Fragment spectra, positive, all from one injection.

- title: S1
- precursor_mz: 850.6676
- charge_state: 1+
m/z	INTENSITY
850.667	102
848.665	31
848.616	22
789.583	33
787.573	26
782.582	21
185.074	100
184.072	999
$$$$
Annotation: [M+H]+ of PC O-42:5, C50H92NO7P (rule-based lipid annotation). Eluted at 637 s.

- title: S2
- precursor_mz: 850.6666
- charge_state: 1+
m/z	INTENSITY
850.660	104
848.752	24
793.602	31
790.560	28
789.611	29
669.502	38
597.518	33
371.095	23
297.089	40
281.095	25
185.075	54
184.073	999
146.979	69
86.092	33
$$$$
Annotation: [M+H]+ of PC O-42:5, C50H92NO7P. Eluted at 667 s.

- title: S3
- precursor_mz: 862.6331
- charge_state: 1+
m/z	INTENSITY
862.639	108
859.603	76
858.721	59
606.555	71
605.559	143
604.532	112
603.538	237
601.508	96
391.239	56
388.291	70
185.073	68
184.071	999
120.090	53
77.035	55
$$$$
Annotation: Lipid: PC 42:6 (C50H88NO8P, [M+H]+). Eluted at 533 s.

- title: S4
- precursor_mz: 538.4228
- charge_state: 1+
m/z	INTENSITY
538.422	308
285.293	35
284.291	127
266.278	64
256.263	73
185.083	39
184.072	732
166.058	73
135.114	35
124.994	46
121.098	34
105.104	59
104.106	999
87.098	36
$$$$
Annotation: Likely formula C28H60NO6P ([M+H]+, ion C28H61NO6P+). Eluted at 502 s.
Ranked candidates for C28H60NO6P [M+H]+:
- CC(C)CCCC(C)CCCC(C)CCCC(C)CCC(OP(=O)([O-])OCC[N+](C)(C)C)C(O)CO 16%
- CCCCCCCCCCCCCCCCCCOCC(COP(=O)([O-])OCC[N+](C)(C)C)OCC 7%
- CCCCCCCCCCCC(C)CCCCCCOCC(COP(=O)([O-])OCC[N+](C)(C)C)OC 3%
- CC(C)CCCC(C)CCCC(C)CCCC(C)CCOCC(O)COP(=O)([O-])OCC[N+](C)(C)C (in silico) 3%
- something else 71%
Annotated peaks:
- 104.106 = C5H14NO+
- 256.263 = C16H34NO+
- 538.422 = C28H61NO6P+ (precursor)

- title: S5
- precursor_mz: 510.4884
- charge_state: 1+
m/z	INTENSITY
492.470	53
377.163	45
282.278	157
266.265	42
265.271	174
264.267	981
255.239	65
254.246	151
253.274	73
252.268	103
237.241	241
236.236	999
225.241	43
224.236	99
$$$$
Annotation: Cer 32:1;O2, C32H63NO3, [M+H]+; ceramide by its class-specific fragments. Eluted at 682 s.
Annotated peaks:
- 224.236 = C15H30N+
- 236.236 = C16H30N+
- 252.268 = C17H34N+
- 254.246 = C16H32NO+
- 264.267 = C18H34N+
- 282.278 = C18H36NO+

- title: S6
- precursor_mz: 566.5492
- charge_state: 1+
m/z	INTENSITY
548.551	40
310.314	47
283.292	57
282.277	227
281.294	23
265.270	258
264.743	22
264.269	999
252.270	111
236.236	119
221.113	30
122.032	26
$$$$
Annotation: ceramide; Cer 18:1;O2/18:0; C36H71NO3; [M+H]+. Eluted at 664 s.
Annotated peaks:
- 236.236 = C16H30N+
- 282.277 = C18H36NO+

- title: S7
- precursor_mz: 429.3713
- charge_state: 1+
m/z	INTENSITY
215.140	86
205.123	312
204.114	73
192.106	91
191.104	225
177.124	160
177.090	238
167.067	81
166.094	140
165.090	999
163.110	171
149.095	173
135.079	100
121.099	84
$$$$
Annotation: The ion is C29H49O2+. Eluted at 664 s.
Annotated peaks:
- 135.079 = C9H11O+
- 149.095 = C10H13O+
- 165.090 = C10H13O2+
- 177.090 = C11H13O2+

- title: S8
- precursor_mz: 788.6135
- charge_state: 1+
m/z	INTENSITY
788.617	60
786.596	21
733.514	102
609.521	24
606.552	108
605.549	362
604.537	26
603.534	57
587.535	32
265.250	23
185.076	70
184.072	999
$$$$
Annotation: [M+H]+ of PC 36:1, C44H86NO8P (rule-based lipid annotation). Only the total of carbons and double bonds is known. Eluted at 537 s.

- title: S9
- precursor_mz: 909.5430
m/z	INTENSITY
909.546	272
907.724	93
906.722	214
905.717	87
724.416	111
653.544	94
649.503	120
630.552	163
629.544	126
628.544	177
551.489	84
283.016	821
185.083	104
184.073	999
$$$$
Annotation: No annotation. Eluted at 500 s.

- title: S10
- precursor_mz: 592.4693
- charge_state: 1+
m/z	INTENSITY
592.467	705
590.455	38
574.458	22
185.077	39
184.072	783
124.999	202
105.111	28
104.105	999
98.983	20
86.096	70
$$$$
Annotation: [M+H]+ of LPC O-24:1, C32H66NO6P. Eluted at 568 s.
Annotated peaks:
- 86.096 = C5H12N+
- 104.105 = C5H14NO+
- 124.999 = C2H6O4P+
- 592.467 = C32H67NO6P+ (precursor)

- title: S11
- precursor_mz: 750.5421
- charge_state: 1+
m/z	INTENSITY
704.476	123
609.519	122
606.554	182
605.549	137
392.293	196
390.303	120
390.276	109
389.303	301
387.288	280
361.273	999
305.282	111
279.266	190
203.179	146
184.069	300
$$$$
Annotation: The ion is C43H77NO7P+. Class: Glycerophospholipids. Eluted at 709 s.
Annotated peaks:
- 203.179 = C15H23+
- 279.266 = C19H35O+
- 305.282 = C21H37O+
- 361.273 = C23H37O3+
- 387.288 = C25H39O3+
- 389.303 = C25H41O3+
- 392.293 = C27H38NO+
- 704.476 = C41H69O7P+•

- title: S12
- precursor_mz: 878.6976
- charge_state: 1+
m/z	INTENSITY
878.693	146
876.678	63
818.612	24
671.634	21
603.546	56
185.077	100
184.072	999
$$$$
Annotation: Level 3: PC O-44:5 | C52H96NO7P | [M+H]+. Only the total of carbons and double bonds is known. Eluted at 510 s.

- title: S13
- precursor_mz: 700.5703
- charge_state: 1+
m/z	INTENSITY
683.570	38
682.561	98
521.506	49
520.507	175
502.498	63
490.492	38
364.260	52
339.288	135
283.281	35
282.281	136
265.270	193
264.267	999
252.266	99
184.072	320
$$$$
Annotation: HexCer 18:1;O2/16:0, C40H77NO8, [M+H]+; hexosylceramide by its class-specific fragments. Eluted at 665 s.
Annotated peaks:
- 252.266 = C17H34N+
- 264.267 = C18H34N+
- 339.288 = C21H39O3+
- 364.260 = C25H34NO+
- 520.507 = C34H66NO2+
- 521.506 = C38H65+

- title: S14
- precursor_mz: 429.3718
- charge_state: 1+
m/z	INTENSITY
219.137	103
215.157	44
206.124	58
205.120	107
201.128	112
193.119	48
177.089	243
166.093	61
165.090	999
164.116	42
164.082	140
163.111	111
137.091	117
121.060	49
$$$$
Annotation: The ion is C29H49O2+. Eluted at 710 s.
Annotated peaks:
- 163.111 = C11H15O+
- 164.082 = C10H12O2+•
- 165.090 = C10H13O2+
- 177.089 = C11H13O2+
- 205.120 = C13H17O2+
- 219.137 = C14H19O2+

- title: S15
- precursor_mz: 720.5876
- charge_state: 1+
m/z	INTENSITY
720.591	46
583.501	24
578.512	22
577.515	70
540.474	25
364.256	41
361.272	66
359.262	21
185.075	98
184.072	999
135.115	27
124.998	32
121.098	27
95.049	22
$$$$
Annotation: Lipid: PC O-32:0 (C40H82NO7P, [M+H]+). Eluted at 666 s.
Annotated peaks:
- 361.272 = C23H37O3+
- 577.515 = C37H69O4+
- 720.591 = C40H83NO7P+ (precursor)

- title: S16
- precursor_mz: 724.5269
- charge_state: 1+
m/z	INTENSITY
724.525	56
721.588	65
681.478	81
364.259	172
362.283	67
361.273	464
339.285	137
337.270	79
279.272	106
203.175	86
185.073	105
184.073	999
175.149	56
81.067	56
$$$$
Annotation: The ion is C41H75NO7P+. Class: Glycerophospholipids. Eluted at 657 s.
Annotated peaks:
- 339.285 = C21H39O3+
- 361.273 = C23H37O3+
- 362.283 = C26H36N+
- 681.478 = C39H70O7P+ (loss of C2H5N)
- 724.525 = C41H75NO7P+ (precursor)

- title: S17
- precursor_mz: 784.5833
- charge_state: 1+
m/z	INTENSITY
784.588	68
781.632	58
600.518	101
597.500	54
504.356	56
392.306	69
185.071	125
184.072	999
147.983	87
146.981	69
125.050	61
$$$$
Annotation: [M+H]+ of PC 36:3, C44H82NO8P. Eluted at 703 s.
Annotated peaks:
- 597.500 = C36H70O4P+
- 784.588 = C44H83NO8P+ (precursor)

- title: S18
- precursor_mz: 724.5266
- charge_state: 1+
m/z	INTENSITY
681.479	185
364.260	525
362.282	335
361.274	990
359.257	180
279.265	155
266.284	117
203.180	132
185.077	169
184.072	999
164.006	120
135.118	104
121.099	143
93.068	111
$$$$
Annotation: The ion is C41H75NO7P+. Class: Glycerophospholipids. Eluted at 690 s.
Annotated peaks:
- 279.265 = C19H35O+
- 359.257 = C23H35O3+
- 361.274 = C26H35N+•
- 362.282 = C26H36N+
- 681.479 = C39H70O7P+ (loss of C2H5N)

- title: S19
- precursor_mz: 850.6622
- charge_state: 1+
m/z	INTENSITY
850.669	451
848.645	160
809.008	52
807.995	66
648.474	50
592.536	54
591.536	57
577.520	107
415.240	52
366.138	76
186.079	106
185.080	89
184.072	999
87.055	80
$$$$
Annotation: Level 3: PC O-42:5 | C50H92NO7P | [M+H]+. Only the total of carbons and double bonds is known. Eluted at 466 s.
Annotated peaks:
- 185.080 = C9H13O4+
- 577.520 = C40H67NO+•
- 592.536 = C34H75NO4P+
- 648.474 = C38H67NO5P+
- 850.669 = C50H93NO7P+ (precursor)

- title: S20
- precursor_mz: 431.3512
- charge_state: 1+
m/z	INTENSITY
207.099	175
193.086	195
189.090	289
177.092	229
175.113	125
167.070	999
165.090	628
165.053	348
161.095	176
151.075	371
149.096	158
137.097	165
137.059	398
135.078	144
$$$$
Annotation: The ion is C28H47O3+. Eluted at 660 s.
Ranked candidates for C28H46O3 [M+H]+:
- CC(=CCC1=C(O)C(C)=C(C)C(=O)C1=O)CCCC(C)CCCC(C)CCCC(C)C 12%
- CC1=C(C)C2=C(CCC(C)(CCCC(C)CCCC(C)CCCC(C)C)O2)C(=O)C1=O 3%
- Cc1c(O)cc2c(c1C)OC(C)(CCCC(C)CCCC(C)CCCC(C)C)CC2=O 3%
- something else 82%
Annotated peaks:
- 137.059 = C8H9O2+
- 149.096 = C10H13O+
- 151.075 = C9H11O2+
- 161.095 = C11H13O+
- 165.090 = C10H13O2+
- 167.070 = C9H11O3+
- 189.090 = C12H13O2+
- 207.099 = C12H15O3+

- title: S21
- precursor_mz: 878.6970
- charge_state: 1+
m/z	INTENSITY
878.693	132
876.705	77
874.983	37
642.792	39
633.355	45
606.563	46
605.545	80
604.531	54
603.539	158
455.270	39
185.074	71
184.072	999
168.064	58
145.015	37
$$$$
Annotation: Lipid: PC O-44:5 (C52H96NO7P, [M+H]+). Eluted at 473 s.
Annotated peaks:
- 168.064 = C8H10NO3+
- 605.545 = C39H73O4+
- 878.693 = C52H97NO7P+ (precursor)

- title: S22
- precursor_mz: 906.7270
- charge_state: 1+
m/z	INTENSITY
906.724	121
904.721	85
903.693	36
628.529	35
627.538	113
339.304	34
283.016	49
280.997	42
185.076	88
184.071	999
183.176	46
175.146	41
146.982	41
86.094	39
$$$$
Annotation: The ion is C54H101NO7P+. Class: Glycerophospholipids. Eluted at 590 s.
Annotated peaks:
- 175.146 = C13H19+

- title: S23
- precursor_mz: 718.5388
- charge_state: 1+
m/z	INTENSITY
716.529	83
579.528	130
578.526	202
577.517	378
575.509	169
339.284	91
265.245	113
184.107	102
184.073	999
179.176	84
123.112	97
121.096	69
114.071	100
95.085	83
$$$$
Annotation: The ion is C39H77NO8P+. Class: Glycerophospholipids. Eluted at 709 s.
Annotated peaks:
- 95.085 = C7H11+
- 577.517 = C37H69O4+
- 578.526 = C33H73NO4P+
- 579.528 = C37H71O4+

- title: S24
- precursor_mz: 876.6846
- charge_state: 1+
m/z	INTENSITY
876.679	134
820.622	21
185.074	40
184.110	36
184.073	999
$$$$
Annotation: Level 3: PC O-44:6 | C52H94NO7P | [M+H]+. Eluted at 619 s.

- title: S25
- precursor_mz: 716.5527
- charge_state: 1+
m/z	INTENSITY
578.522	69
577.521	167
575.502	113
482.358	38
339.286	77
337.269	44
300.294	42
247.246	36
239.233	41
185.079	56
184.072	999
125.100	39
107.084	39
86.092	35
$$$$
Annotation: Level 3: PC O-32:2 | C40H78NO7P | [M+H]+. Eluted at 669 s.
Annotated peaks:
- 185.079 = C9H13O4+
- 339.286 = C21H39O3+
- 575.502 = C37H67O4+

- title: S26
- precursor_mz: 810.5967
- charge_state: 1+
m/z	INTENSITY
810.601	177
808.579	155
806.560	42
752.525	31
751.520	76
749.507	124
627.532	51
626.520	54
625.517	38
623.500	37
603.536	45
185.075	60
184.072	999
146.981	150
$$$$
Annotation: The ion is C44H86NNaO8P+. Class: Glycerophospholipids. Eluted at 698 s.
Annotated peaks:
- 146.981 = C2H5NaO4P+
- 627.532 = C41H71O4+
- 751.520 = C41H77NaO8P+ (loss of C3H9N)
- 810.601 = C44H86NNaO8P+ (precursor)

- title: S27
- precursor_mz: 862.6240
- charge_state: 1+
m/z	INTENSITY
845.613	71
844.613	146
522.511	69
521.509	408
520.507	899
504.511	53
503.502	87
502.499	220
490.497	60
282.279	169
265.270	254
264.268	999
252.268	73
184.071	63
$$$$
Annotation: Lipid Hex2Cer 18:1;O2/16:0 (C46H87NO13, [M+H]+), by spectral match. (dihexosylceramide). Eluted at 647 s.
Annotated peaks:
- 252.268 = C17H34N+
- 264.268 = C18H34N+
- 490.497 = C33H64NO+
- 504.511 = C34H66NO+
- 520.507 = C34H66NO2+

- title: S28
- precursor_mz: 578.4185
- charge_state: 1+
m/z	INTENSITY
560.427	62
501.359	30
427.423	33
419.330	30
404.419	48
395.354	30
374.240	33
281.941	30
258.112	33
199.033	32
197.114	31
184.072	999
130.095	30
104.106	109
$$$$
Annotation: Fragments are those of a lysophosphatidylcholine. Mass fits LPC 22:1, C30H60NO7P, as [M+H]+. Eluted at 495 s.
Annotated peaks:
- 104.106 = C5H14NO+

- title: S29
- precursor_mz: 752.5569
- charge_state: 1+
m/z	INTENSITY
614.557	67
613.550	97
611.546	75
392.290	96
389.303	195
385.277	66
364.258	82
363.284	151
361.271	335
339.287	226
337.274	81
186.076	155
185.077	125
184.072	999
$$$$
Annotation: The ion is C43H79NO7P+. Class: Glycerophospholipids. Eluted at 488 s.
Annotated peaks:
- 339.287 = C21H39O3+
- 361.271 = C23H37O3+
- 364.258 = C18H39NO4P+
- 389.303 = C25H41O3+
- 392.290 = C20H43NO4P+
- 611.546 = C38H76O3P+
- 613.550 = C41H73O3+

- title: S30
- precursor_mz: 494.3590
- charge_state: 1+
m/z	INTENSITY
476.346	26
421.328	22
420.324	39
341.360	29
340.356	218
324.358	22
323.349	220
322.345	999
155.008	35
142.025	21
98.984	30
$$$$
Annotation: C25H52NO6P, seen as [M+H]+: LPE O-20:1. Double-bond position and branching are not determined. Compound class: ether lysophosphatidylethanolamine. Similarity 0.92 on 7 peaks. Eluted at 501 s.
Annotated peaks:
- 155.008 = C3H8O5P+
- 322.345 = C22H44N+
- 340.356 = C22H46NO+
- 476.346 = C25H51NO5P+ (loss of H2O)

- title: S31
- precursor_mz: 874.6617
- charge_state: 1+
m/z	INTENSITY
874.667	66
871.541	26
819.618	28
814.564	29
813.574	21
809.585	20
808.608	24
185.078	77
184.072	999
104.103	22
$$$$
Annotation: Lipid: PC O-44:7 (C52H92NO7P, [M+H]+). Only the total of carbons and double bonds is known. Eluted at 631 s.

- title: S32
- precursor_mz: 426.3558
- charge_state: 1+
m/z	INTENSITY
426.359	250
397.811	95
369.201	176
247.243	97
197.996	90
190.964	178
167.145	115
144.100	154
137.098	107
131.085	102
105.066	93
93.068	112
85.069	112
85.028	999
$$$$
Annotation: The ion is C25H48NO4+. Class: Fatty Acyls. Eluted at 465 s.
Annotated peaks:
- 85.028 = C4H5O2+
- 131.085 = C10H11+
- 144.100 = C7H14NO2+
- 426.359 = C25H48NO4+ (precursor)

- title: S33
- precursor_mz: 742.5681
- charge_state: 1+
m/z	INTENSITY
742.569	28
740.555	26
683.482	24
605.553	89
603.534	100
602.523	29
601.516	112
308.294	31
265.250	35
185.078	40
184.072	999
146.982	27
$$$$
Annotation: Likely formula C42H80NO7P ([M+H]+, ion C42H81NO7P+). Class: Glycerophospholipids. Eluted at 646 s.
Annotated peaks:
- 601.516 = C39H69O4+
- 742.569 = C42H81NO7P+ (precursor)

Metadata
Species: Homo sapiens
MS platform: maXis
Study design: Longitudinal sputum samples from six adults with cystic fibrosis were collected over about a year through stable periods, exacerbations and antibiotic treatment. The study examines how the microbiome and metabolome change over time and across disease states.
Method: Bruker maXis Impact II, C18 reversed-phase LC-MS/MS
Material: sputum
Clinical group: cystic fibrosis
Extract: ethyl acetate and methanol
Title: Longitudinal CF Sputum Samples
